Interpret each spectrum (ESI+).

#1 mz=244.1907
strong: 226.181 [C13H24NO2+ (loss of H2O)]	81.070 [C6H9+]	163.148 [C12H19+ (loss of CH7NO3)]	209.154 [C13H21O2+ (loss of H2O + NH3)]	95.086 [C7H11+]	107.086 [C8H11+]	173.133 [C13H17+ (loss of H9NO3)]	83.086 [C6H11+]	181.159 [C12H21O+ (loss of CH5NO2)]	121.101 [C9H13+]	133.101 [C10H13+]	97.101 [C7H13+]	93.070 [C7H9+]	131.086 [C10H11+]
ID: The ion is C13H26NO3+. It comes off at 1161 s.
Ranked candidates for C13H25NO3 [M+H]+: 13% 13-amino-13-oxotridecanoic acid, NC(=O)CCCCCCCCCCCC(=O)O (in silico); 87% not listed

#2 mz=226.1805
strong: 173.133 [C13H17+ (loss of 2 H2O + NH3)]	81.070 [C6H9+]	95.086 [C7H11+]	107.086 [C8H11+]	131.086 [C10H11+ (loss of C3H13NO2)]	226.180 [precursor]	93.070 [C7H9+]	163.148 [C12H19+ (loss of CH5NO2)]	191.143 [C13H19O+ (loss of H2O + NH3)]	209.154 [C13H21O2+ (loss of NH3)]	121.101 [C9H13+]	149.133 [C11H17+ (loss of C2H7NO2)]	79.054 [C6H7+] | weak: 147.117 [C11H15+ (loss of C2H9NO2)]
ID: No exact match. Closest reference: Brassylic acid, O=C(O)CCCCCCCCCCCC(=O)O ([M+H-H2O]+ 227.1642), shifted by -0.9840 (+HN -O). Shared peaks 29, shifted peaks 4. Ion formula C13H24NO2+. Suggests O replaced by NH (such as acid to amide). Treat the relationship as a lead only. Co-elutes with scan 1, which gives this ion as a fragment: possibly formed in the source. It comes off at 1161 s.

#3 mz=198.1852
strong: 163.148 [C12H19+ (loss of H2O + NH3)]	198.185 [precursor]	83.086 [C6H11+]	181.159 [C12H21O+ (loss of NH3)]	97.101 [C7H13+]	91.054 [C7H7+]	107.086 [C8H11+ (loss of C4H13NO)]	81.070 [C6H9+]	100.076 [C5H10NO+ (loss of C7H14)]	114.091 [C6H12NO+ (loss of C6H12)]	121.101 [C9H13+ (loss of C3H11NO)]	97.065 [C6H9O+] | weak: 111.081 [C7H11O+ (loss of C5H13N)]	95.086 [C7H11+]
ID: The ion is C12H24NO+. Possibly formed in the source. It comes off at 1162 s.

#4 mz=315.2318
strong: 315.232 [precursor] | weak: 149.133 [C11H17+]	107.086 [C8H11+]	93.070 [C7H9+]	83.086 [C6H11+]	95.086 [C7H11+]	121.101 [C9H13+]	143.085 [C11H11+]	145.101 [C11H13+]	81.070 [C6H9+]	147.117 [C11H15+]	105.070 [C8H9+]	157.101 [C12H13+]	191.107 [C12H15O2+]
ID: The ion is C21H31O2+. It comes off at 1164 s.

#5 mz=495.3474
strong: 435.326 [C30H43O2+ (loss of C2H4O2)]	311.201 [C21H27O2+]	495.346 [precursor]	337.216 [C23H29O2+]	169.101 [C13H13+]	81.070 [C6H9+]	109.101 [C8H13+]	171.117 [C13H15+] | weak: 195.117 [C15H15+]	183.117 [C14H15+]	95.086 [C7H11+]	143.086 [C11H11+]	83.086 [C6H11+]	267.210 [C20H27+]
ID: The ion is C32H47O4+. It comes off at 1164 s.
Ranked candidates for C32H48O5 [M+H-H2O]+: 9% Ganoderic Acid X, CC(=O)OC1CC(C(C)CCC=C(C)C(=O)O)C2(C)CC=C3C(=CCC4C3(C)CCC(O)C4(C)C)C12C; 5% Ganoderic acid Mf, CC(=O)OC1CCC2(C)C3=CCC4(C)C(C(C)CCC=C(C)C(=O)O)CC(O)C4(C)C3=CCC2C1(C)C; 86% not listed

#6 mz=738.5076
strong: 597.488 [C39H65O4+]	81.070 [C6H9+]	95.086 [C7H11+] | weak: 93.070 [C7H9+]	121.101 [C9H13+]	79.054 [C6H7+]	107.086 [C8H11+]	109.101 [C8H13+]	135.117 [C10H15+]	91.054 [C7H7+]	133.101 [C10H13+]	119.085 [C9H11+]	105.070 [C8H9+]	123.117 [C9H15+]
ID: Lipid: PE 36:5 (C41H72NO8P, [M+H]+). It comes off at 1164 s.

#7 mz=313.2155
strong: 313.216 [precursor]	157.101 [C12H13+] | weak: 143.086 [C11H11+]	183.117 [C14H15+]	197.133 [C15H17+]	171.117 [C13H15+]	169.101 [C13H13+]	159.117 [C12H15+]	211.148 [C16H19+]	195.117 [C15H15+]	95.086 [C7H11+]	133.101 [C10H13+]	145.101 [C11H13+]	277.195 [C21H25+ (loss of 2 H2O)]
ID: The ion is C21H29O2+. It comes off at 1166 s.
Ranked candidates for C21H28O2 [M+H]+: 24% Tibolone, C#CC1(O)CCC2C3C(C)CC4=C(CCC(=O)C4)C3CCC21C; 18% C#CC1(O)CCC2C3CC=C4CC(O)C=CC4(C)C3CCC21C; 4% CC(=O)C1CCC2c3cc4c(c(C)c3CCC12C)CC(O)CC4; 54% not listed

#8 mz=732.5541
strong: 591.535 [C38H71O4+] | weak: 95.086 [C7H11+]	81.070 [C6H9+]	109.101 [C8H13+]	83.086 [C6H11+]	97.101 [C7H13+]	85.101 [C6H13+]	123.117 [C9H15+]
ID: [M+H]+ of PE 35:1, C40H78NO8P (rule-based lipid annotation). Only the total of carbons and double bonds is known. It comes off at 1167 s.

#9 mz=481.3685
strong: 421.347 [C30H45O+ (loss of C2H4O2)]	403.336 [C30H43+ (loss of C2H6O3)]	183.117 [C14H15+]	297.221 [C21H29O+]	267.211 [C20H27+]	169.101 [C13H13+] | weak: 157.101 [C12H13+]	279.211 [C21H27+]	277.195 [C21H25+]	95.086 [C7H11+]	211.148 [C16H19+]	307.242 [C23H31+]	109.101 [C8H13+]	197.133 [C15H17+]
ID: The ion is C32H49O3+. It comes off at 1168 s.

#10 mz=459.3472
strong: 133.101 [C10H13+]	207.138 [C13H19O2+]	83.086 [C6H11+]	145.101 [C11H13+]	147.117 [C11H15+]	427.321 [C28H43O3+ (loss of CH4O)]	125.132 [C9H17+]	257.190 [C18H25O+]	459.348 [precursor]	381.317 [C27H41O+ (loss of C2H6O3)]	385.314	95.086 [C7H11+]	187.148 [C14H19+]	93.070 [C7H9+]
ID: The ion is C29H47O4+. It comes off at 1172 s.

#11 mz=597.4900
strong: 597.489 [precursor]	81.070 [C6H9+]	95.086 [C7H11+]	93.070 [C7H9+]	79.054 [C6H7+]	121.101 [C9H13+]	109.101 [C8H13+]	107.086 [C8H11+]	135.117 [C10H15+]	133.101 [C10H13+] | weak: 119.086 [C9H11+]	105.070 [C8H9+]	91.054 [C7H7+]	147.118 [C11H15+]
ID: The ion is C39H65O4+. Class: Glycerolipids. It comes off at 1176 s.

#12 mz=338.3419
strong: 338.342 [precursor]	83.086 [C6H11+]	97.101 [C7H13+]	321.315 [C22H41O+ (loss of NH3)]	95.086 [C7H11+]	81.070 [C6H9+]	303.304 [C22H39+ (loss of H2O + NH3)]	111.117 [C8H15+]	109.101 [C8H13+]	121.101 [C9H13+]	135.117 [C10H15+]	149.132 [C11H17+] | weak: 114.092 [C6H12NO+]	100.076 [C5H10NO+]
ID: The ion is C22H44NO+. Class: Fatty Acyls. It comes off at 1177 s.

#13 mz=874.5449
strong: 597.488	81.070 [C6H9+]	95.086 [C7H11+] | weak: 93.070 [C7H9+]	121.101 [C9H13+]	79.055 [C6H7+]	107.086 [C8H11+]	109.101 [C8H13+]	91.054 [C7H7+]	135.117 [C10H15+]	133.101 [C10H13+]	147.117 [C11H15+]	105.070 [C8H9+]	119.086 [C9H11+]
ID: Fragments are those of a phosphatidylinositol. Mass fits PI 36:5, C45H77O13P, as [M+NH4]+. It comes off at 1177 s.

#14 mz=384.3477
strong: 338.342 [C22H44NO+ (loss of CH2O2)]	321.315 [C22H41O+ (loss of CH5NO2)]	97.101 [C7H13+]	303.304 [C22H39+ (loss of CH7NO3)]	83.086 [C6H11+] | weak: 135.117 [C10H15+]	95.086 [C7H11+]	81.070 [C6H9+]	109.101 [C8H13+]	111.117 [C8H15+]	121.101 [C9H13+]	149.133 [C11H17+]	114.091 [C6H12NO+]	100.076 [C5H10NO+]
ID: Likely formula C23H45NO3 ([M+H]+, ion C23H46NO3+). It comes off at 1177 s.
Ranked candidates for C23H45NO3 [M+H]+: 14% 23-amino-23-oxotricosanoic acid, NC(=O)CCCCCCCCCCCCCCCCCCCCCC(=O)O; 86% not listed

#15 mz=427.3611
strong: 409.348 [C26H49OS+ (loss of H2O)]	119.086 [C9H11+]	109.101 [C8H13+]	95.086 [C7H11+]	81.070 [C6H9+]	123.117 [C9H15+]	111.081 [C7H11O+]	147.117 [C11H15+]	391.338 [C26H47S+ (loss of 2 H2O)]	171.117	133.101 [C10H13+]	107.086 [C8H11+]	137.096 [C9H13O+]	121.101 [C9H13+]
ID: Formula only (level 4): ion C26H51O2S+; adduct uncertain. It comes off at 1179 s.

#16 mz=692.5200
strong: 551.504 [C35H67O4+]	692.516 [precursor]	95.086 [C7H11+] | weak: 109.101 [C8H13+]	81.070 [C6H9+]	85.101 [C6H13+]	83.086 [C6H11+]	123.117 [C9H15+]	282.279 [C18H36NO+]	142.939	239.237 [C16H31O+]	97.101 [C7H13+]
ID: PE 32:0, C37H74NO8P, [M+H]+; phosphatidylethanolamine by its class-specific fragments. It comes off at 1185 s.

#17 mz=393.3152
strong: 393.315 [precursor]	251.179 [C19H23+]	83.086 [C6H11+]	249.164 [C19H21+]	375.304 [C28H39+ (loss of H2O)]	157.101 [C12H13+]	155.086 [C12H11+]	227.143 [C16H19O+]	209.133 [C16H17+]	195.117 [C15H15+]	95.086 [C7H11+]	109.101 [C8H13+]	81.070 [C6H9+]	197.133 [C15H17+]
ID: The ion is C28H41O+. It comes off at 1187 s.

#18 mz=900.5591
strong: 290.040 [C8H14NNaO7P+]	326.061	206.019 [C4H10NNaO5P+]	120.966	164.008 [C2H8NNaO4P+] | weak: 597.485	228.084 [C8H15NNaO5+]	308.050	575.505 [C37H67O4+]	900.554 [precursor]	695.457	184.073	864.532	210.074 [C8H13NNaO4+]
ID: Likely formula C45H84NO13P ([M+Na]+, ion C45H84NNaO13P+). Class: Glycerophospholipids. It comes off at 1189 s.
Ranked candidates for C45H84NO13P [M+Na]+: 21% CCCCCC=CCC=CCCCCCCCC(=O)OC(COC(=O)CCCCCCCCCCCCCCC)COP(=O)(O)OCCNCC1(O)OCC(O)C(O)C1O; 4% CCCCCC=CCC=CCCCCCCCC(=O)OC(COC(=O)CCCCCCCCCCCCCCC)COP(=O)(O)OCCNC1OC(CO)C(O)C(O)C1O; 75% not listed

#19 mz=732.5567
strong: 591.535 [C38H71O4+]	95.086 [C7H11+] | weak: 81.070 [C6H9+]	109.101 [C8H13+]	83.086 [C6H11+]	97.101 [C7H13+]	85.101 [C6H13+]	123.117 [C9H15+]	547.471 [C35H63O4+]	135.117 [C10H15+]	121.101 [C9H13+]
ID: [M+H]+ of PE 35:1, C40H78NO8P (rule-based lipid annotation). It comes off at 1189 s.

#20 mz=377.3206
strong: 377.321 [precursor]	157.101 [C12H13+]	159.117 [C12H15+] | weak: 83.086 [C6H11+]	251.180 [C19H23+]	171.117 [C13H15+]	253.195 [C19H25+]	81.070 [C6H9+]	197.132 [C15H17+]	149.133 [C11H17+]	183.117 [C14H15+]	95.085 [C7H11+]	211.148 [C16H19+]	107.085 [C8H11+]
ID: The ion is C28H41+. It comes off at 1190 s.
Ranked candidates for C28H44O2 [M+H-2H2O]+: 6% CC1=C(C=CC2=CCCC3(C)C2CCC3C(C)C=CC(C)C(C)C)CC(O)CC1O; 5% CC(C)C(C)C=CC(C)C1CCC2C3=C(CCC21C)C1(C)CCC(O)CC1(O)C=C3 (in silico); 89% not listed

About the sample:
Source: Fusarium culmorum
Mass spectrometer: Q-Exactive
Preparation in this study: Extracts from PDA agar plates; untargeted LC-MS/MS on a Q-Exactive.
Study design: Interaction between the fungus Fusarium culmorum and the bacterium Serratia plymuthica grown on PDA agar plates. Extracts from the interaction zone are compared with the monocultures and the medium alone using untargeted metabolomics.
Medium: PDA agar
Treatment: monoculture
Dataset: Fusarium - Serratia Interaction
